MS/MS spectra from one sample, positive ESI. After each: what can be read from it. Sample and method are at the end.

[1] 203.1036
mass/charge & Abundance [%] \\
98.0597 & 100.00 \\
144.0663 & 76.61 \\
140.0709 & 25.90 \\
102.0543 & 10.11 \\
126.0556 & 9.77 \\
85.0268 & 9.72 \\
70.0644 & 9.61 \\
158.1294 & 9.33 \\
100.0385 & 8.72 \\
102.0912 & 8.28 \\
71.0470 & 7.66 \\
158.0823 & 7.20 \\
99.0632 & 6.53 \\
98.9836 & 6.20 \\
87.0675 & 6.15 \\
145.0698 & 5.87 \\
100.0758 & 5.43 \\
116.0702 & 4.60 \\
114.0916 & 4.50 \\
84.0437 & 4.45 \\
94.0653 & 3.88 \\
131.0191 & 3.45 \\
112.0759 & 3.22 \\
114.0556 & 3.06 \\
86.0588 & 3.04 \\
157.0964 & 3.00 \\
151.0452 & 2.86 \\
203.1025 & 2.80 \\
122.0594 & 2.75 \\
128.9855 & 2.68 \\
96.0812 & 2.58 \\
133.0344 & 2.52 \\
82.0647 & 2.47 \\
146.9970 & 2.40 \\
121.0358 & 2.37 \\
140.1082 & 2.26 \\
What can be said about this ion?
Composition C8H15N2O4+; not identified further. Likely class: Carboxylic acids and derivatives. (p = 1.00). Eluted at 19 s.
Annotated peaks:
  70.0644 C4H8N+
  84.0437 C4H6NO+
  98.0597 C5H8NO+
  100.0385 C4H6NO2+
  100.0758 C5H10NO+
  102.0543 C4H8NO2+
  102.0912 C5H12NO+
  114.0916 C6H12NO+ loss of C2H3NO3
  116.0702 C5H10NO2+ loss of C3H5NO2
  126.0556 C6H8NO2+ loss of C2H7NO2
  140.0709 C7H10NO2+ loss of CH5NO2
  144.0663 C6H10NO3+ loss of C2H5NO
  158.0823 C7H12NO3+ loss of CH3NO
  203.1025 C8H15N2O4+ (precursor)

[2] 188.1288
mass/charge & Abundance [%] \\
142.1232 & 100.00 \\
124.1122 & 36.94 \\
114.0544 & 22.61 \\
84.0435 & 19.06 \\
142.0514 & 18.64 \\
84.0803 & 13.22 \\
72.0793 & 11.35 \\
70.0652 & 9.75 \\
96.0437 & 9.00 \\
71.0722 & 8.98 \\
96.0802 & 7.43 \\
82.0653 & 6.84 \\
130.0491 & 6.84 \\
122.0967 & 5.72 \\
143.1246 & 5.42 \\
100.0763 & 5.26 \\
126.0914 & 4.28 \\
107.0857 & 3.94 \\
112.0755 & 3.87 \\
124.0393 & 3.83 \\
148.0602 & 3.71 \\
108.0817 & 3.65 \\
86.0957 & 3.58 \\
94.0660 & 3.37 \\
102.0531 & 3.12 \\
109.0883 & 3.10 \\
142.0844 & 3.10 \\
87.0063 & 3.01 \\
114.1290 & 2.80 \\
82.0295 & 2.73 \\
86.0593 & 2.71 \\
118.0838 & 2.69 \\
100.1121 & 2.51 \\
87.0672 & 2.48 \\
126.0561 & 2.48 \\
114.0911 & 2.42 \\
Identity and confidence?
C9H18NO3+; most likely C9H17NO3 as [M+H]+. No structure assigned. Likely class: Carboxylic acids and derivatives. (p = 0.93). Eluted at 21 s.
Annotated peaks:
  70.0652 C4H8N+
  82.0653 C5H8N+
  84.0435 C4H6NO+
  84.0803 C5H10N+
  96.0437 C5H6NO+ loss of C4H12O2
  96.0802 C6H10N+ loss of C3H8O3
  100.0763 C5H10NO+ loss of C4H8O2
  114.0544 C5H8NO2+ loss of C4H10O
  122.0967 C8H12N+ loss of CH6O3
  124.1122 C8H14N+ loss of CH2O2 + H2O
  126.0914 C7H12NO+ loss of C2H6O2
  130.0491 C5H8NO3+ loss of C4H10
  142.1232 C8H16NO+ loss of CH2O2
Candidates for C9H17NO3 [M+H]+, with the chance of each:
  CC(=O)C(C)NC(C(=O)O)C(C)C (in silico) (11%)
  1-(3-hydroxybutan-2-yl)pyrrolidine-2-carboxylic acid, CC(O)C(C)N1CCCC1C(=O)O (4%)
  other (85%)

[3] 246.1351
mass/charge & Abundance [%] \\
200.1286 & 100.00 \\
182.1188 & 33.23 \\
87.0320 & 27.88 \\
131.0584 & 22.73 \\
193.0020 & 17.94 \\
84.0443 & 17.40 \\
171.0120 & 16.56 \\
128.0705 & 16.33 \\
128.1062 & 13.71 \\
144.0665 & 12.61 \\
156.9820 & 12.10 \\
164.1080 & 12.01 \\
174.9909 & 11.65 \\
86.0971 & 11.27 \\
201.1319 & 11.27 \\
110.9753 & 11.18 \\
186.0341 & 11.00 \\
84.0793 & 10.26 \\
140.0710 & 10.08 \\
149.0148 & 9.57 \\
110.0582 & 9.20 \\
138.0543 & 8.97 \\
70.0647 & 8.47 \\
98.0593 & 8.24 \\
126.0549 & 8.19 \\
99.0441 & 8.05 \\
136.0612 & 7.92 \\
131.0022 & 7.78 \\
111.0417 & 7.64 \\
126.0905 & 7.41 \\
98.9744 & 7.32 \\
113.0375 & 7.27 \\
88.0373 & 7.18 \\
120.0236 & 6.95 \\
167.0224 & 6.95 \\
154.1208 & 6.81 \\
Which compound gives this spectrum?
Composition C11H20NO5+; not identified further. (p = 0.94). Eluted at 24 s.
Annotated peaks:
  70.0647 C4H8N+
  84.0443 C4H6NO+
  86.0971 C5H12N+
  98.0593 C5H8NO+
  99.0441 C5H7O2+
  126.0549 C6H8NO2+
  126.0905 C7H12NO+
  128.0705 C6H10NO2+
  128.1062 C7H14NO+
  136.0612 C4H10NO4+
  140.0710 C7H10NO2+
  144.0665 C6H10NO3+
  164.1080 C10H14NO+ loss of CH6O4
  182.1188 C10H16NO2+ loss of CH2O2 + H2O
  200.1286 C10H18NO3+ loss of CH2O2

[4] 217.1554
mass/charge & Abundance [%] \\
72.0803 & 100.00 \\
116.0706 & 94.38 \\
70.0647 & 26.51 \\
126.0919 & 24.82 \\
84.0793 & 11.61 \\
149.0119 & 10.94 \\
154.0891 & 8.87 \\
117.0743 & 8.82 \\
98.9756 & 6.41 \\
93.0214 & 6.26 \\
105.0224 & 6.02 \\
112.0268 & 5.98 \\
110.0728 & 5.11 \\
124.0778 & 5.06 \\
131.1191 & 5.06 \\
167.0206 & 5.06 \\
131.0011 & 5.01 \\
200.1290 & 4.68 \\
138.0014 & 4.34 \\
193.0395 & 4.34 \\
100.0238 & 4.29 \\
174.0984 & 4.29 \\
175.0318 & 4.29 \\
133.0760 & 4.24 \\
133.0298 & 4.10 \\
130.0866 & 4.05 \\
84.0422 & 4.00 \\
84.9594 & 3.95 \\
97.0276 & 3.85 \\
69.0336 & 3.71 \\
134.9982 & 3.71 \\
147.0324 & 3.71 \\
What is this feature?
C10H21N2O3+; most likely C10H20N2O3 as [M+H]+. No structure assigned. Likely class: Carboxylic acids and derivatives. (p = 0.91). Eluted at 25 s.
Annotated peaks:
  70.0647 C4H8N+
  72.0803 C4H10N+
  116.0706 C5H10NO2+
  126.0919 C7H12NO+ loss of C3H9NO2
  130.0866 C6H12NO2+ loss of C4H9NO
  133.0760 C8H9N2+ loss of C2H12O3
  200.1290 C10H18NO3+ loss of NH3
Candidates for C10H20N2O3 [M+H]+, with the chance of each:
  Valylvaline, CC(C)C(N)C(=O)NC(C(=O)O)C(C)C (16%)
  other (84%)

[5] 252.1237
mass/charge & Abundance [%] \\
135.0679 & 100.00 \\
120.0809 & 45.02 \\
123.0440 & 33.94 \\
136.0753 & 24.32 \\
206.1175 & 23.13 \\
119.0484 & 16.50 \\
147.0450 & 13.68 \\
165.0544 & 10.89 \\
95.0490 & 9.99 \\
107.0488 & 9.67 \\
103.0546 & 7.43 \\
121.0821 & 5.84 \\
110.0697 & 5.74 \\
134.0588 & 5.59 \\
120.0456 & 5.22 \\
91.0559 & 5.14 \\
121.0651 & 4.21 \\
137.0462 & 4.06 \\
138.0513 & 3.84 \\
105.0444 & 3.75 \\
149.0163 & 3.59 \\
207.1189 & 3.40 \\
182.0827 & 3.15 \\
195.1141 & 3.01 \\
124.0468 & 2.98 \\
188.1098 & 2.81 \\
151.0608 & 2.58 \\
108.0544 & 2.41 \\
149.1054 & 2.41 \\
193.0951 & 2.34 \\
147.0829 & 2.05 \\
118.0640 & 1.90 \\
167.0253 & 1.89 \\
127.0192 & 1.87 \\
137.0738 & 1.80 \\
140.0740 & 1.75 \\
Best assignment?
C13H18NO4+; most likely C13H17NO4 as [M+H]+. No structure assigned. Likely class: Carboxylic acids and derivatives. (p = 0.97). Eluted at 26 s.
Annotated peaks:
  95.0490 C6H7O+
  103.0546 C8H7+
  107.0488 C7H7O+
  119.0484 C8H7O+
  120.0809 C8H10N+
  121.0651 C8H9O+
  123.0440 C7H7O2+
  135.0679 C8H9NO+•
  136.0753 C8H10NO+
  147.0450 C9H7O2+
  165.0544 C9H9O3+ loss of C4H9NO
  206.1175 C12H16NO2+ loss of CH2O2
Candidates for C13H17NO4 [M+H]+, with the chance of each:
  CC(=O)C(C)NC(Cc1ccc(O)cc1)C(=O)O (in silico) (15%)
  O=C(O)C(Cc1ccc(O)cc1)NCC=CCO (in silico) (3%)
  other (82%)

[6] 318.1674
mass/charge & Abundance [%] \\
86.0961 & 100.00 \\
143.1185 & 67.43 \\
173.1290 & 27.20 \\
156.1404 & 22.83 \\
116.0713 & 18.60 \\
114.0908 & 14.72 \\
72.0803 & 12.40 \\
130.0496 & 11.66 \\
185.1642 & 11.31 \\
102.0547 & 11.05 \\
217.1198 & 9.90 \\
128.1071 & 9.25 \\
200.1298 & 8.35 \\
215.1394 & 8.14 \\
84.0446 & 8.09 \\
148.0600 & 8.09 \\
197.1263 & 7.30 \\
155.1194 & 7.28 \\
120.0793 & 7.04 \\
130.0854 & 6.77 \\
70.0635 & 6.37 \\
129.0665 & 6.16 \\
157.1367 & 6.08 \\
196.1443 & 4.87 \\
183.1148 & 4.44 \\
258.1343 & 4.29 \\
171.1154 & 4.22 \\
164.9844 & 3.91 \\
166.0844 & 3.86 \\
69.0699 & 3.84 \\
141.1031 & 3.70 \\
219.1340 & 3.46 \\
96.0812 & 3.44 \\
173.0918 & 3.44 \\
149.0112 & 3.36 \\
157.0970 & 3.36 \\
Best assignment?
C13H24N3O6+; most likely C13H23N3O6 as [M+H]+. No structure assigned. (p = 0.93). Eluted at 31 s.
Annotated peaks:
  72.0803 C4H10N+
  84.0446 C4H6NO+
  86.0961 C5H12N+
  102.0547 C4H8NO2+
  114.0908 C6H12NO+
  116.0713 C5H10NO2+
  128.1071 C7H14NO+
  129.0665 C5H9N2O2+
  130.0496 C5H8NO3+
  143.1185 C7H15N2O+
  148.0600 C5H10NO4+
  173.1290 C8H17N2O2+
  185.1642 C10H21N2O+
  196.1443 C10H18N3O+
  215.1394 C10H19N2O3+
  217.1198 C9H17N2O4+
  258.1343 C12H20NO5+ loss of CH4N2O

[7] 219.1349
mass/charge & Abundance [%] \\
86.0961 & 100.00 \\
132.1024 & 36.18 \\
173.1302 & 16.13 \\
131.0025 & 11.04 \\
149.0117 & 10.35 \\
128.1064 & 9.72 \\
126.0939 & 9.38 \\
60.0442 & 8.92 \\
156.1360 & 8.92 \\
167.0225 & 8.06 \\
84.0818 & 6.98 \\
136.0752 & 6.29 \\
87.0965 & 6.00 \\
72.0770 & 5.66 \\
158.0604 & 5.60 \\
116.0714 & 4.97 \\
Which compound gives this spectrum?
C9H19N2O4+; most likely C9H18N2O4 as [M+H]+. No structure assigned. Likely class: Carboxylic acids and derivatives. (p = 0.96). Eluted at 32 s.
Annotated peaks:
  60.0442 C2H6NO+
  84.0818 C5H10N+
  86.0961 C5H12N+
  116.0714 C5H10NO2+
  128.1064 C7H14NO+ loss of C2H5NO3
  132.1024 C6H14NO2+ loss of C3H5NO2
  136.0752 C8H10NO+ loss of CH9NO3
Candidates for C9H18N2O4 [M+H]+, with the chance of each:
  Serylleucine, CC(C)CC(NC(=O)C(N)CO)C(=O)O (30%)
  Ser-Ile, CCC(C)C(NC(=O)C(N)CO)C(=O)O (6%)
  other (64%)

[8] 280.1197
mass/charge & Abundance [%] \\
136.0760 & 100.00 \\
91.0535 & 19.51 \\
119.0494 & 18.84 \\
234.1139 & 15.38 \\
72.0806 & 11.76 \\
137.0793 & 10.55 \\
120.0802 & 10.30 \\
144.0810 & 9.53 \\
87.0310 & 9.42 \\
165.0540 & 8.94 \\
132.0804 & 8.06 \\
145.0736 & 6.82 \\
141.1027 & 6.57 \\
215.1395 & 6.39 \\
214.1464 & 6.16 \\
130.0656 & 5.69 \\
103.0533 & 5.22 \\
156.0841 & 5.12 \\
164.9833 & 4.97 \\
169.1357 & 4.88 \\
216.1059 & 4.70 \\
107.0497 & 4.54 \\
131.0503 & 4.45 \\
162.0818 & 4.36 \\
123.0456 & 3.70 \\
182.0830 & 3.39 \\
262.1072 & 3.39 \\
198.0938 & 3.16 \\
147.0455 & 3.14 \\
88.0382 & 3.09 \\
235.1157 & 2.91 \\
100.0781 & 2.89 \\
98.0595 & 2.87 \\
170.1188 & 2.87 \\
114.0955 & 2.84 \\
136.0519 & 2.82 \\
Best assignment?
Composition C14H18NO5+; not identified further. Likely class: Carboxylic acids and derivatives. (p = 0.92). Eluted at 34 s.
Annotated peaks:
  72.0806 C4H10N+
  91.0535 C7H7+
  107.0497 C7H7O+
  119.0494 C8H7O+
  120.0802 C8H10N+
  130.0656 C9H8N+
  131.0503 C9H7O+
  132.0804 C9H10N+
  136.0760 C8H10NO+
  144.0810 C10H10N+
  165.0540 C9H9O3+
  234.1139 C13H16NO3+ loss of CH2O2

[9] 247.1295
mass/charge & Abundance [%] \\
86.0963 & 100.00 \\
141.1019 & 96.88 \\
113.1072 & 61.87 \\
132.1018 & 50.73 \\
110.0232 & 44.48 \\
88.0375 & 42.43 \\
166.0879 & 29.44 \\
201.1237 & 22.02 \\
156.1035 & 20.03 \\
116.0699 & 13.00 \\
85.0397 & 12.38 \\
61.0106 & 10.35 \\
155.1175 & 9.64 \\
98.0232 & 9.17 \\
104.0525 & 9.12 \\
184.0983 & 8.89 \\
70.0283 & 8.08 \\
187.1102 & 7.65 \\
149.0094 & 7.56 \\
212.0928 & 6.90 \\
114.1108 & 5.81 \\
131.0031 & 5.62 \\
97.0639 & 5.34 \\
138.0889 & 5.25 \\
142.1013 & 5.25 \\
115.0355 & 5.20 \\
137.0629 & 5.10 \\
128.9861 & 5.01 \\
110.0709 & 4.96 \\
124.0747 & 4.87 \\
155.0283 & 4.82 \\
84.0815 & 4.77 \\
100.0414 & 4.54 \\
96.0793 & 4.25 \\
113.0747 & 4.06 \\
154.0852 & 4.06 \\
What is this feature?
[M+H]+ of C10H18N2O5. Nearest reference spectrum aspartylleucine, C(C)(C)CC(NC(=O)C(N)CC(=O)O)C(=O)O; the fit is partial, so an isomer is as likely. Eluted at 40 s.
Annotated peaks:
  70.0283 C3H4NO+
  84.0815 C5H10N+
  85.0397 C3H5N2O+
  86.0963 C5H12N+
  98.0232 C4H4NO2+
  110.0232 C5H4NO2+
  113.1072 C6H13N2+
  116.0699 C5H10NO2+
  132.1018 C6H14NO2+
  141.1019 C7H13N2O+
  155.1175 C8H15N2O+ loss of C2H4O4
  201.1237 C9H17N2O3+ loss of CH2O2
  212.0928 C10H14NO4+ loss of H2O + NH3

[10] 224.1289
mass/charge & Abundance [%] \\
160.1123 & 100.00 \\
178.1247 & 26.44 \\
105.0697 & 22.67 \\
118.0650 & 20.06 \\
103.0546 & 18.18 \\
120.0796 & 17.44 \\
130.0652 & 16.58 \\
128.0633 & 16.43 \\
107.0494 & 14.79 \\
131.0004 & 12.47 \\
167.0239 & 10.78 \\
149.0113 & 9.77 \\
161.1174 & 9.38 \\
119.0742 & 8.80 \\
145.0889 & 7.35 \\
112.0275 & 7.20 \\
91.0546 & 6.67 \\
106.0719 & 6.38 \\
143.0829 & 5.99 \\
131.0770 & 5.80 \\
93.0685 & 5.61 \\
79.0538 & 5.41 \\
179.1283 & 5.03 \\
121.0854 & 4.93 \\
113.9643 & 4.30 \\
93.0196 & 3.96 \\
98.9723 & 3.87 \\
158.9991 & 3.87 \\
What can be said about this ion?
Composition C12H18NO3+; not identified further. Likely class: Carboxylic acids and derivatives. (p = 1.00). Eluted at 46 s.
Annotated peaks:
  79.0538 C6H7+
  91.0546 C7H7+
  103.0546 C8H7+
  105.0697 C8H9+
  107.0494 C7H7O+
  118.0650 C8H8N+
  130.0652 C9H8N+ loss of C3H10O3
  160.1123 C11H14N+ loss of CH2O2 + H2O

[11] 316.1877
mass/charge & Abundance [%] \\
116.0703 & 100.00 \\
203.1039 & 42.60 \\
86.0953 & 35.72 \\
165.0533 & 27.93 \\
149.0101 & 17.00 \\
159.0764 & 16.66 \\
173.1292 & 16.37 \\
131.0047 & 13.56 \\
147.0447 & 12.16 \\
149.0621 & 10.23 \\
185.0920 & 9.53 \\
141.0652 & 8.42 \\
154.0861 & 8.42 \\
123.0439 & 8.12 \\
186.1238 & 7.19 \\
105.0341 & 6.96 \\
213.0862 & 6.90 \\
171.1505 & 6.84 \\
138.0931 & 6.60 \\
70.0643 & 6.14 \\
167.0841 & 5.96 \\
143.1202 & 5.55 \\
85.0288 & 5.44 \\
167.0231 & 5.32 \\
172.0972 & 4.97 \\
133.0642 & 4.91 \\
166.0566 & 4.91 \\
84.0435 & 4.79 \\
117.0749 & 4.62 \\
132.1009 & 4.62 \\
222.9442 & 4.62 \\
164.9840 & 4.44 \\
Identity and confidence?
C14H26N3O5+; most likely C14H25N3O5 as [M+H]+. No structure assigned. (p = 0.96). Eluted at 59 s.
Annotated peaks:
  70.0643 C4H8N+
  84.0435 C4H6NO+
  85.0288 C4H5O2+
  105.0341 C7H5O+
  116.0703 C5H10NO2+
  123.0439 C7H7O2+
  133.0642 C9H9O+
  141.0652 C6H9N2O2+
  147.0447 C9H7O2+
  154.0861 C8H12NO2+
  159.0764 C6H11N2O3+
  165.0533 C7H7N3O2+•
  172.0972 C8H14NO3+
  173.1292 C8H17N2O2+
  185.0920 C8H13N2O3+
  186.1238 C8H16N3O2+
  203.1039 C8H15N2O4+
  213.0862 C9H13N2O4+
Candidates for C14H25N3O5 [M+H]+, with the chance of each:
  Ile-Ser-Pro, CCC(C)C(N)C(=O)NC(CO)C(=O)N1CCCC1C(=O)O (6%)
  Leu-Ser-Pro, CC(C)CC(N)C(=O)NC(CO)C(=O)N1CCCC1C(=O)O (6%)
  other (88%)

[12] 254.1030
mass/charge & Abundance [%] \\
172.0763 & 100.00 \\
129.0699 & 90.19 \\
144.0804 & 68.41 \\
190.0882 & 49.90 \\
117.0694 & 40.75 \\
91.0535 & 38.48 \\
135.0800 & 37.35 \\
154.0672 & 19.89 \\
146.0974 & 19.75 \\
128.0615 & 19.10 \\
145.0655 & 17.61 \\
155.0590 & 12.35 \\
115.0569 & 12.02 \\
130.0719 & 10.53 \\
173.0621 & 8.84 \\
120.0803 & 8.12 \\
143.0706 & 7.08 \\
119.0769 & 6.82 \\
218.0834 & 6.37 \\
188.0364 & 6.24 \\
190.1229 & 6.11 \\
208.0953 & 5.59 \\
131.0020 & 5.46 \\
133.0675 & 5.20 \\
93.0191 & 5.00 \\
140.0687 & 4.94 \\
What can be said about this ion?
C12H16NO5+; most likely C12H15NO5 as [M+H]+. No structure assigned. (p = 0.99). Eluted at 60 s.
Annotated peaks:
  91.0535 C7H7+
  93.0191 C2H5O4+
  117.0694 C9H9+
  120.0803 C8H10N+
  128.0615 C10H8+•
  129.0699 C10H9+
  135.0800 C9H11O+
  143.0706 C7H11O3+
  144.0804 C10H10N+
  145.0655 C10H9O+
  146.0974 C10H12N+
  172.0763 C11H10NO+ loss of CH6O4
Candidates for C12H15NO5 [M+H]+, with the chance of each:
  4-amino-2-benzyl-2-hydroxypentanedioic acid, NC(CC(O)(Cc1ccccc1)C(=O)O)C(=O)O (30%)
  NC(C(=O)O)C(O)C(Cc1ccccc1)C(=O)O (in silico) (4%)
  3-amino-2-hydroxy-2-(2-phenylethyl)butanedioic acid, NC(C(=O)O)C(O)(CCc1ccccc1)C(=O)O (4%)
  other (62%)

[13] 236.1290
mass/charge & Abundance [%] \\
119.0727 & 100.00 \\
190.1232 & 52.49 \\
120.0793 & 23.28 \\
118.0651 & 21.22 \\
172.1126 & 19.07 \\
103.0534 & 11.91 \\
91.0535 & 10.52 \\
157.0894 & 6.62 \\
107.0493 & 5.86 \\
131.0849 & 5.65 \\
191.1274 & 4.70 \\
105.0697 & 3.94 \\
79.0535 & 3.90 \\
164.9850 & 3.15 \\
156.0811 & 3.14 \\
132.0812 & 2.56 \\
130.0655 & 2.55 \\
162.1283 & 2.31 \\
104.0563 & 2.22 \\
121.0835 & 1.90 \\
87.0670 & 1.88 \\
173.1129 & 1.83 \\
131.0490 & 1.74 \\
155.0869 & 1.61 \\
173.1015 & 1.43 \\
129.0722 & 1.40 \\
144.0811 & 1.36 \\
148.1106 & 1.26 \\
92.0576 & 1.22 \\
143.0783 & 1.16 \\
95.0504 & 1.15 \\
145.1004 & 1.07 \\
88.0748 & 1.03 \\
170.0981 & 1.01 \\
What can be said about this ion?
C13H18NO3+; most likely C13H17NO3 as [M+H]+. No structure assigned. (p = 0.94). Eluted at 61 s.
Annotated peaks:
  91.0535 C7H7+
  103.0534 C8H7+
  107.0493 C7H7O+
  118.0651 C8H8N+
  119.0727 C8H9N+•
  131.0849 C10H11+
  172.1126 C12H14N+ loss of CH2O2 + H2O
  190.1232 C12H16NO+ loss of CH2O2
Candidates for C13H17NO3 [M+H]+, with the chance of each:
  CC(=O)C(C)NC(Cc1ccccc1)C(=O)O (in silico) (19%)
  other (81%)

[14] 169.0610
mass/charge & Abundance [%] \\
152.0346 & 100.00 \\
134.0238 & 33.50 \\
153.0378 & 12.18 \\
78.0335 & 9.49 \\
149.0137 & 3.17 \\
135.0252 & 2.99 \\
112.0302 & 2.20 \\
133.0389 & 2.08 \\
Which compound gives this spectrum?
Composition C7H9N2O3+; not identified further. (p = 0.99). Eluted at 65 s.
Annotated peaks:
  78.0335 C5H4N+ loss of C2H5NO3
  134.0238 C7H4NO2+ loss of H2O + NH3
  152.0346 C7H6NO3+ loss of NH3
Candidates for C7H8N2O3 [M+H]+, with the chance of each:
  3-hydrazinyl-4-hydroxybenzoic acid, NNc1cc(C(=O)O)ccc1O (16%)
  5-hydrazinyl-2-hydroxybenzoic acid, NNc1ccc(O)c(C(=O)O)c1 (5%)
  NNc1c(O)cccc1C(=O)O (in silico) (4%)
  3-hydrazinyl-2-hydroxybenzoic acid, NNc1cccc(C(=O)O)c1O (4%)
  other (71%)

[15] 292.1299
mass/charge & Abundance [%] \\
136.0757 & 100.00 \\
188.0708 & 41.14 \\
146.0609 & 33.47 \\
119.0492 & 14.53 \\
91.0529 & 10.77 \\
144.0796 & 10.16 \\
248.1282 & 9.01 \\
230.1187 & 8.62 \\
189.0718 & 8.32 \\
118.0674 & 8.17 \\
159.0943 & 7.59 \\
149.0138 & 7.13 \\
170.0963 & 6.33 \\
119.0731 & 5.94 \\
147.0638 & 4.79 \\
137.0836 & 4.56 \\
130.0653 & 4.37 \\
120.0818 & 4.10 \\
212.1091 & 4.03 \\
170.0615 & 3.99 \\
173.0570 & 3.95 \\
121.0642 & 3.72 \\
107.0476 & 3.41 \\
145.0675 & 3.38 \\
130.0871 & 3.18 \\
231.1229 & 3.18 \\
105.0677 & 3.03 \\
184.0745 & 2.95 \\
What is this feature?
Composition C14H18N3O4+; not identified further. Likely class: Carboxylic acids and derivatives. (p = 0.99). Eluted at 85 s.
Annotated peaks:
  119.0492 C8H7O+
  120.0818 C8H10N+
  130.0653 C9H8N+
  136.0757 C8H10NO+
  146.0609 C9H8NO+
  170.0963 C12H12N+
  188.0708 C11H10NO2+
Candidates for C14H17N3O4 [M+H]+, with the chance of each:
  NC(CO)C(=O)NC(Cc1c[nH]c2ccccc12)C(=O)O (30%)
  Trp-Ser, NC(Cc1c[nH]c2ccccc12)C(=O)NC(CO)C(=O)O (3%)
  other (67%)

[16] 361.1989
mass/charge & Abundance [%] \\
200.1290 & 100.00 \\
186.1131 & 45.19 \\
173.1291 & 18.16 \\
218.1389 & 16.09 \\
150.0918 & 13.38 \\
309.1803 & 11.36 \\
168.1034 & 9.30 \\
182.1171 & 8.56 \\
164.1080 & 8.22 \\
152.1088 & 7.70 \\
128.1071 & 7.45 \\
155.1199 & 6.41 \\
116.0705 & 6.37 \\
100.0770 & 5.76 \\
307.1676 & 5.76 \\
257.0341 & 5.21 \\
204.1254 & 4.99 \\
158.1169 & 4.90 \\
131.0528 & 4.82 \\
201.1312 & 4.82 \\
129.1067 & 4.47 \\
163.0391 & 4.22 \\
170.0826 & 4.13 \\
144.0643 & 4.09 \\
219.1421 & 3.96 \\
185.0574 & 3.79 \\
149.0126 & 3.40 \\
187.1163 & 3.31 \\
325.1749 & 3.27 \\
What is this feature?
Composition C16H29N2O7+; not identified further. (p = 0.93). Eluted at 95 s.
Annotated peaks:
  116.0705 C5H10NO2+
  128.1071 C7H14NO+
  150.0918 C9H12NO+
  158.1169 C8H16NO2+
  163.0391 C9H7O3+
  164.1080 C10H14NO+
  173.1291 C8H17N2O2+
  182.1171 C10H16NO2+
  186.1131 C9H16NO3+
  200.1290 C10H18NO3+
  218.1389 C10H20NO4+

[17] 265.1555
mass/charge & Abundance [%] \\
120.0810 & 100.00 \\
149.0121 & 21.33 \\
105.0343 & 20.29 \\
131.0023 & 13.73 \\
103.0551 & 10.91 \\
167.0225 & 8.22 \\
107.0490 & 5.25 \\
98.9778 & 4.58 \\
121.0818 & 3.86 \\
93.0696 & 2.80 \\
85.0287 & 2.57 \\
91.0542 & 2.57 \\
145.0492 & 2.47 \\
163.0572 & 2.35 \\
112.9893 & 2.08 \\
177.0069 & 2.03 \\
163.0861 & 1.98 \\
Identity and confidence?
C14H21N2O3+; most likely C14H20N2O3 as [M+H]+. No structure assigned. Likely class: Carboxylic acids and derivatives. (p = 0.99). Eluted at 97 s.
Annotated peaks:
  103.0551 C8H7+
  105.0343 C7H5O+
  107.0490 C7H7O+
  120.0810 C8H10N+

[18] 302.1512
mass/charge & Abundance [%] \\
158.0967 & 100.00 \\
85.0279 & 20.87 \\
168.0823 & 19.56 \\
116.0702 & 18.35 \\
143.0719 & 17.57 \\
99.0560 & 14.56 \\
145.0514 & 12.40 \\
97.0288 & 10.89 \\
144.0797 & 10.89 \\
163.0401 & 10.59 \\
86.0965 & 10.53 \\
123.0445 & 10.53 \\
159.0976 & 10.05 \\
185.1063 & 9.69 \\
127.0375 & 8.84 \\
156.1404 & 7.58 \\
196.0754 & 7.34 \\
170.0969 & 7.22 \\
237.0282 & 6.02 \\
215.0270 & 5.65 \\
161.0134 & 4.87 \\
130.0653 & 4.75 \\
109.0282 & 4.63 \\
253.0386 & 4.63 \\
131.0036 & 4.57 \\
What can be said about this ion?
C16H20N3O3+; most likely C16H19N3O3 as [M+H]+. No structure assigned. Likely class: Harmala alkaloids. (p = 0.94). Eluted at 123 s.
Annotated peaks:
  85.0279 C4H5O2+
  86.0965 C5H12N+
  97.0288 C5H5O2+
  99.0560 C4H7N2O+
  109.0282 C6H5O2+
  116.0702 C5H10NO2+
  123.0445 C7H7O2+
  130.0653 C9H8N+
  145.0514 C9H7NO+•
  158.0967 C11H12N+
  163.0401 C9H7O3+
  170.0969 C12H12N+
  196.0754 C13H10NO+
Candidates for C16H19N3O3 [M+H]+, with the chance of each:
  CC(NC(=O)C1Cc2c([nH]c3ccccc23)C(C)N1)C(=O)O (in silico) (19%)
  other (81%)

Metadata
Source given for the study: food metagenome
Instrument: maXis
Sample metadata: time: day 21 of fermentation; method: C18 reverse phase, positive ESI, maXis Impact HD; latitude and longitude as deposited: 33.09 N, 116.64 W; material: particulate matter from fermenting juice; extract: methanol; strain: apple variety Granny
Project: GFOP - Food - Plate1-26;28
MassIVE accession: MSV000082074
